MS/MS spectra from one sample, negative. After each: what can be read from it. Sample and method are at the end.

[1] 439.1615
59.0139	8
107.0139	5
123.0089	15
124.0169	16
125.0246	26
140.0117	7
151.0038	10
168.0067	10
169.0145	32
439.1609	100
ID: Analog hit: Eucalmaidin B | CC(C)(O)C1CC=C(C(=O)OCC2OC(Oc3c(O)cc(C(=O)O)cc3O)C(O)C(O)C2O)CC1 | [M-H]- | delta -58.0055 | -C2H2O2. Likely C21H28O10, observed as [M-H]-. The scaffold is a hypothesis. Collision energy 27.5.
Peak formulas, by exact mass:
  439.1609 precursor
  169.0145 C7H5O5-
  168.0067 C7H4O5-•
  140.0117 C6H4O4-•
  125.0246 C6H5O3-
  124.0169 C6H4O3-•
  59.0139 C2H3O2-

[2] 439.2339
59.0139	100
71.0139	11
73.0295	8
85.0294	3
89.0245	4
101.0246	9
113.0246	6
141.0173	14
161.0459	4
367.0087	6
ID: Ion C23H35O8-, likely [M-H]- of C23H36O8; structure open. Likely class: Prenol lipids. Confidence 0.95. Collision energy 27.5.
Peak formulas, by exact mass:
  113.0246 C5H5O3-
  101.0246 C4H5O3-
  73.0295 C3H5O2-
  71.0139 C3H3O2-
  59.0139 C2H3O2-

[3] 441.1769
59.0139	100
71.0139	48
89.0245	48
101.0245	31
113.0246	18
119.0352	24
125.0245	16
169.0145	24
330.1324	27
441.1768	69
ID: Ion C21H29O10-, likely [M-H]- of C21H30O10; structure open. Likely class: Prenol lipids. Confidence 0.98. Collision energy 27.5.
Possible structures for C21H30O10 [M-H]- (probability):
  CC(C=CC1(O)C(C)=CC(=O)CC1(C)COC1OC(CO)C(O)C(O)C1O)=CC(=O)O, p=46%
  CC(C=CC1(O)C(COC2OC(CO)C(O)C(O)C2O)=CC(=O)CC1(C)C)=CC(=O)O, p=11%
  other, p=43%
Peak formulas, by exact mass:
  441.1768 precursor
  330.1324 C15H22O8-•
  169.0145 C7H5O5-
  125.0245 C6H5O3-
  119.0352 C4H7O4-
  113.0246 C5H5O3-
  101.0245 C4H5O3-
  89.0245 C3H5O3-
  71.0139 C3H3O2-
  59.0139 C2H3O2-

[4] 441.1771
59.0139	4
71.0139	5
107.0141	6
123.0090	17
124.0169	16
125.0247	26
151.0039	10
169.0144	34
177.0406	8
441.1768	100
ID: Ion C21H29O10-, likely [M-H]- of C21H30O10; structure open. Confidence 0.98. Collision energy 27.5.
Peak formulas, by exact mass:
  441.1768 precursor
  177.0406 C6H9O6-
  169.0144 C7H5O5-
  125.0247 C6H5O3-
  124.0169 C6H4O3-•
  71.0139 C3H3O2-
  59.0139 C2H3O2-

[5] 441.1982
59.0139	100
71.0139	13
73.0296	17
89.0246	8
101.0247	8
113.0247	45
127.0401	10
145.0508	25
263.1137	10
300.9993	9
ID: The ion is C18H33O12-. Confidence 0.96. Collision energy 27.5.
Peak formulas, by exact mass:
  263.1137 C11H19O7-
  145.0508 C6H9O4-
  127.0401 C6H7O3-
  113.0247 C5H5O3-
  101.0247 C4H5O3-
  89.0246 C3H5O3-
  73.0296 C3H5O2-
  71.0139 C3H3O2-
  59.0139 C2H3O2-

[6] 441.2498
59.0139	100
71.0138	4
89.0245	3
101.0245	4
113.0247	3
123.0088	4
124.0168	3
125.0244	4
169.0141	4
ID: The ion is C23H37O8-. Confidence 0.98. Collision energy 27.5.
Peak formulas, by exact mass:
  169.0141 C7H5O5-
  59.0139 C2H3O2-

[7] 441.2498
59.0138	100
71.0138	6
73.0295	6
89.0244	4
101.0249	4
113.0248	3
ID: The ion is C23H37O8-. Confidence 0.98. Collision energy 27.5.
Peak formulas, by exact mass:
  101.0249 C4H5O3-
  89.0244 C3H5O3-
  73.0295 C3H5O2-
  71.0138 C3H3O2-
  59.0138 C2H3O2-

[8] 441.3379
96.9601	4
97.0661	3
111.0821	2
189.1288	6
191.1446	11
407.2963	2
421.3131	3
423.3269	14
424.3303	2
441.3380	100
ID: Ion C29H45O3-, likely [M-H]- of C29H46O3; structure open. Confidence 0.98. Collision energy 27.5.
Peak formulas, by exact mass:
  441.3380 precursor
  423.3269 C29H43O2- (H2O lost)
  407.2963 C28H39O2- (CH6O lost)
  191.1446 C13H19O-
  189.1288 C13H17O-
  111.0821 C7H11O-
  97.0661 C6H9O-

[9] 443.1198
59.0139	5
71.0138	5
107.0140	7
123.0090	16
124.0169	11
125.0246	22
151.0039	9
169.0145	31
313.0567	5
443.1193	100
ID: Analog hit: Eucalmaidin B | CC(C)(O)C1CC=C(C(=O)OCC2OC(Oc3c(O)cc(C(=O)O)cc3O)C(O)C(O)C2O)CC1 | [M-H]- | delta -54.0470 | -C4H6. Ion C19H23O12-, neutral C19H24O12. The scaffold is a hypothesis. Collision energy 27.5.
Peak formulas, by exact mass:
  443.1193 precursor
  313.0567 C13H13O9-
  169.0145 C7H5O5-
  125.0246 C6H5O3-
  124.0169 C6H4O3-•
  71.0138 C3H3O2-
  59.0139 C2H3O2-

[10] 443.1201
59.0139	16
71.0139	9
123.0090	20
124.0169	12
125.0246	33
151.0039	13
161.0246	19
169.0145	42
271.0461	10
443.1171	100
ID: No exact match. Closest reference: Eucalmaidin B, CC(C)(O)C1CC=C(C(=O)OCC2OC(Oc3c(O)cc(C(=O)O)cc3O)C(O)C(O)C2O)CC1 ([M-H]- 497.1664), shifted by -54.0470 (-C4H6). Formula C19H24O12, [M-H]-. Treat the relationship as a lead only. Collision energy 27.5.
Peak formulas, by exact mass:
  443.1171 precursor
  169.0145 C7H5O5-
  125.0246 C6H5O3-
  124.0169 C6H4O3-•
  71.0139 C3H3O2-
  59.0139 C2H3O2-

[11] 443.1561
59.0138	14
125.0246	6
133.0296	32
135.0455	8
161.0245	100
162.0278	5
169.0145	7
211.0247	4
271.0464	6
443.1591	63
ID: Ion C20H27O11-, likely [M-H]- of C20H28O11; structure open. Likely class: Fatty Acyls. Confidence 0.97. Collision energy 27.5.
Peak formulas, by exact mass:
  443.1591 precursor
  271.0464 C11H11O8-
  211.0247 C9H7O6-
  169.0145 C7H5O5-
  161.0245 C9H5O3-
  135.0455 C8H7O2-
  133.0296 C8H5O2-
  125.0246 C6H5O3-
  59.0138 C2H3O2-

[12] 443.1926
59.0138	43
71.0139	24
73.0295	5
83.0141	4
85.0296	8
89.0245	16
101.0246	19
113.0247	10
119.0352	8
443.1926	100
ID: Ion C21H31O10-, likely [M-H]- of C21H32O10; structure open. Likely class: Prenol lipids. Confidence 0.98. Collision energy 27.5.
Possible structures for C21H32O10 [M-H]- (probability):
  dihydrophaseic acid 4-O-glucoside, CC(C=CC1(O)C2(C)COC1(C)CC(OC1OC(CO)C(O)C(O)C1O)C2)=CC(=O)O, p=16%
  other, p=84%
Peak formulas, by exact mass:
  443.1926 precursor
  119.0352 C4H7O4-
  113.0247 C5H5O3-
  101.0246 C4H5O3-
  89.0245 C3H5O3-
  85.0296 C4H5O2-
  83.0141 C4H3O2-
  73.0295 C3H5O2-
  71.0139 C3H3O2-
  59.0138 C2H3O2-

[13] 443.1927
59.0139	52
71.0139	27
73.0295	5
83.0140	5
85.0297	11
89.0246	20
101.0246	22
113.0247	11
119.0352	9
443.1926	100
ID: Ion C21H31O10-, likely [M-H]- of C21H32O10; structure open. Likely class: Prenol lipids. Confidence 0.98. Collision energy 27.5.
Possible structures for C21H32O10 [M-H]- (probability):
  dihydrophaseic acid 4-O-glucoside, CC(C=CC1(O)C2(C)COC1(C)CC(OC1OC(CO)C(O)C(O)C1O)C2)=CC(=O)O, p=16%
  other, p=84%
Peak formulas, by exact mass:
  443.1926 precursor
  119.0352 C4H7O4-
  113.0247 C5H5O3-
  101.0246 C4H5O3-
  89.0246 C3H5O3-
  85.0297 C4H5O2-
  83.0140 C4H3O2-
  73.0295 C3H5O2-
  71.0139 C3H3O2-
  59.0139 C2H3O2-

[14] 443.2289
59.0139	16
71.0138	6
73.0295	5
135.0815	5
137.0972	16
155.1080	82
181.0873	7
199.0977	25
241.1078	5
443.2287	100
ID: Ion formula probably C22H35O9-. Confidence 0.51. Collision energy 27.5.
Peak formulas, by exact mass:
  443.2287 precursor
  241.1078 C12H17O5-
  199.0977 C10H15O4-
  181.0873 C10H13O3-
  155.1080 C9H15O2-
  137.0972 C9H13O-
  135.0815 C9H11O-
  73.0295 C3H5O2-
  71.0138 C3H3O2-
  59.0139 C2H3O2-

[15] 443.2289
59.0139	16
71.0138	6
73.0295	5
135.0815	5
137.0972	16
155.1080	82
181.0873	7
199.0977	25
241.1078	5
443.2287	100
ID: Ion formula probably C22H35O9-. Confidence 0.51. Collision energy 27.5.
Peak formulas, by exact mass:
  443.2287 precursor
  241.1078 C12H17O5-
  199.0977 C10H15O4-
  181.0873 C10H13O3-
  155.1080 C9H15O2-
  137.0972 C9H13O-
  135.0815 C9H11O-
  73.0295 C3H5O2-
  71.0138 C3H3O2-
  59.0139 C2H3O2-

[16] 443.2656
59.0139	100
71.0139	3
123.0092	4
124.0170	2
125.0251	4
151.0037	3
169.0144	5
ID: The ion is C23H39O8-. Confidence 0.98. Collision energy 27.5.
Peak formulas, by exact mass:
  169.0144 C7H5O5-
  125.0251 C6H5O3-
  59.0139 C2H3O2-

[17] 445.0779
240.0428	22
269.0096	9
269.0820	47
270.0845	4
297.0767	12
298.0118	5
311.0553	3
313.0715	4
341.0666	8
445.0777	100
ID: Ion C21H17O11-, likely [M-H]- of C21H18O11; structure open. Confidence 0.95. Collision energy 27.5.
Peak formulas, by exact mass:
  445.0777 precursor
  341.0666 C18H13O7-
  313.0715 C17H13O6-
  311.0553 C17H11O6-
  297.0767 C17H13O5-
  269.0820 C16H13O4-
  240.0428 C14H8O4-•

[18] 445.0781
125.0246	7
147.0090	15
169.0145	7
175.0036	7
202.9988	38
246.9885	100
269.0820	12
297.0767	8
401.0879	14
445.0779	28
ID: Ion C21H17O11-, likely [M-H]- of C21H18O11; structure open. Confidence 0.81. Collision energy 27.5.
Peak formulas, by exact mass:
  445.0779 precursor
  401.0879 C20H17O9- (CO2 lost)
  297.0767 C17H13O5-
  269.0820 C16H13O4-
  169.0145 C7H5O5-
  125.0246 C6H5O3-

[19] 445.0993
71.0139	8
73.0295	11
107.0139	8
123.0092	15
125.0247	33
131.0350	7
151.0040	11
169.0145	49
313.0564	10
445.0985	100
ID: The ion is C18H21O13-. Confidence 1.00. Collision energy 27.5.
Peak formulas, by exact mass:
  445.0985 precursor
  313.0564 C13H13O9-
  169.0145 C7H5O5-
  131.0350 C5H7O4-
  125.0247 C6H5O3-
  73.0295 C3H5O2-
  71.0139 C3H3O2-

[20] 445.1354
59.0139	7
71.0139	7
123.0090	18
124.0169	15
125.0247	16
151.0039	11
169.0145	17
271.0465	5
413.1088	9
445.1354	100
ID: Ion C19H25O12-, likely [M-H]- of C19H26O12; structure open. Confidence 0.98. Collision energy 27.5.
Peak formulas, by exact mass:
  445.1354 precursor
  413.1088 C18H21O11- (CH4O lost)
  271.0465 C11H11O8-
  169.0145 C7H5O5-
  125.0247 C6H5O3-
  124.0169 C6H4O3-•
  71.0139 C3H3O2-
  59.0139 C2H3O2-

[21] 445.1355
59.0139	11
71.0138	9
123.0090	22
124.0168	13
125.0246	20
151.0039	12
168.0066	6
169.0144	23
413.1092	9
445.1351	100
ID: Ion C19H25O12-, likely [M-H]- of C19H26O12; structure open. Confidence 0.99. Collision energy 27.5.
Peak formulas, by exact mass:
  445.1351 precursor
  413.1092 C18H21O11- (CH4O lost)
  169.0144 C7H5O5-
  168.0066 C7H4O5-•
  125.0246 C6H5O3-
  124.0168 C6H4O3-•
  71.0138 C3H3O2-
  59.0139 C2H3O2-

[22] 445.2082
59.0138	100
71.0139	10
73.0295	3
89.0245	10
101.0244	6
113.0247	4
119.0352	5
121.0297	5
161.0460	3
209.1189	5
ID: Ion C21H33O10-, likely [M-H]- of C21H34O10; structure open. Likely class: Prenol lipids. Confidence 0.71. Collision energy 27.5.
Possible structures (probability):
  CC(C=CC1(O)C(C)(C)CC(OC2OC(CO)C(O)C(O)C2O)CC1(C)O)=CC(=O)O as [M-H]-, p=5%
  CC(=O)C=CC=C1C(C)(C)CC(OC2OC(CO)C(O)C(O)C2O)CC1(C)O as [M+HCOO]-, p=4%
  CC(=CCC(COC1OC(CO)C(O)C(O)C1O)C(C)C(=O)O)CC1CC(C)C(=O)O1 as [M-H]-, p=3%
  other, p=88%
Peak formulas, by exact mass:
  209.1189 C12H17O3-
  121.0297 C7H5O2-
  119.0352 C4H7O4-
  101.0244 C4H5O3-
  89.0245 C3H5O3-
  71.0139 C3H3O2-
  59.0138 C2H3O2-

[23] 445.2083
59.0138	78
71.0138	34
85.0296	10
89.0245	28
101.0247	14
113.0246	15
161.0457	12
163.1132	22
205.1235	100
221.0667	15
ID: The ion is C21H33O10-. Confidence 1.00. Collision energy 27.5.
Peak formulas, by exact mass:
  221.0667 C8H13O7-
  205.1235 C13H17O2-
  163.1132 C11H15O-
  161.0457 C6H9O5-
  113.0246 C5H5O3-
  101.0247 C4H5O3-
  89.0245 C3H5O3-
  85.0296 C4H5O2-
  71.0138 C3H3O2-
  59.0138 C2H3O2-

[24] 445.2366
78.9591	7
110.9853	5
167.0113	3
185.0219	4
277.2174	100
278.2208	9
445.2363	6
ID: Ion C22H38O7P-, likely [M-H]- of C22H39O7P; structure open. Likely class: Glycerophospholipids. Confidence 0.98. Collision energy 27.5.
Possible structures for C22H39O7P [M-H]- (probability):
  CCC=CCC=CCC=CCCCCCCCC(=O)OCC(O)COP(=O)(O)OC (in silico), p=13%
  CCC=CCC=CCC=CCCCCCCCC(=O)OC(CO)COP(=O)(O)OC (in silico), p=4%
  other, p=83%
Peak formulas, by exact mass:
  445.2363 precursor
  277.2174 C18H29O2-
  110.9853 CH4O4P-
  78.9591 O3P-

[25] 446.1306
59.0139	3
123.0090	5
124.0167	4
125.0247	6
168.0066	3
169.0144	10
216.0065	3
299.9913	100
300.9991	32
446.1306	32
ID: Unknown. Collision energy 27.5.

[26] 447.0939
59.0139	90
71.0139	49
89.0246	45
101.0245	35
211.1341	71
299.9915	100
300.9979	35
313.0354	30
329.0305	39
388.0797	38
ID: Ion C21H19O11-; neutral C21H20O11, RDBE 12; structure open. Collision energy 27.5.
Peak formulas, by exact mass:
  388.0797 C19H16O9-•
  329.0305 C16H9O8-
  313.0354 C16H9O7-
  101.0245 C4H5O3-
  89.0246 C3H5O3-
  71.0139 C3H3O2-
  59.0139 C2H3O2-

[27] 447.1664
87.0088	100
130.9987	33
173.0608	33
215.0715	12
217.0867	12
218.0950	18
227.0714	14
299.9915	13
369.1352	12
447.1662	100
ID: Ion formula probably C23H27O9-. Confidence 0.89. Collision energy 27.5.
Peak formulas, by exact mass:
  447.1662 precursor
  369.1352 C21H21O6- (C2H6O3 lost)
  227.0714 C14H11O3-
  218.0950 C13H14O3-•
  217.0867 C13H13O3-
  215.0715 C13H11O3-
  173.0608 C11H9O2-
  130.9987 C4H3O5-
  87.0088 C3H3O3-

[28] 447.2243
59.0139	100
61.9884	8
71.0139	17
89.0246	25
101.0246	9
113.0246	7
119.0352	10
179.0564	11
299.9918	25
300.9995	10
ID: The ion is C21H35O10-. Likely class: Prenol lipids. Confidence 1.00. Collision energy 27.5.
Peak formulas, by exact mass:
  179.0564 C6H11O6-
  119.0352 C4H7O4-
  113.0246 C5H5O3-
  101.0246 C4H5O3-
  89.0246 C3H5O3-
  71.0139 C3H3O2-
  59.0139 C2H3O2-

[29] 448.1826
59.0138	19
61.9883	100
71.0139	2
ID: Precursor ion composition C19H30NO11-; no structure assigned. Collision energy 27.5.
Peak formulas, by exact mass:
  59.0138 C2H3O2-

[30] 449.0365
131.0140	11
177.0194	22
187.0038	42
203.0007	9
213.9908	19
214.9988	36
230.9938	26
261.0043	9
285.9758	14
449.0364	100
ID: Formula C19H14O13 ([M-H]-), rings plus double bonds: 13. No structure assigned. Collision energy 27.5.
Peak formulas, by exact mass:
  449.0364 precursor
  177.0194 C9H5O4-

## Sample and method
Organism listed for the study: Stachyurus yunnanensis
Instrument: Q Exactive
Study: Reference metabolome of Stachyurus yunnanensis, several tissues, redundant spectra removed
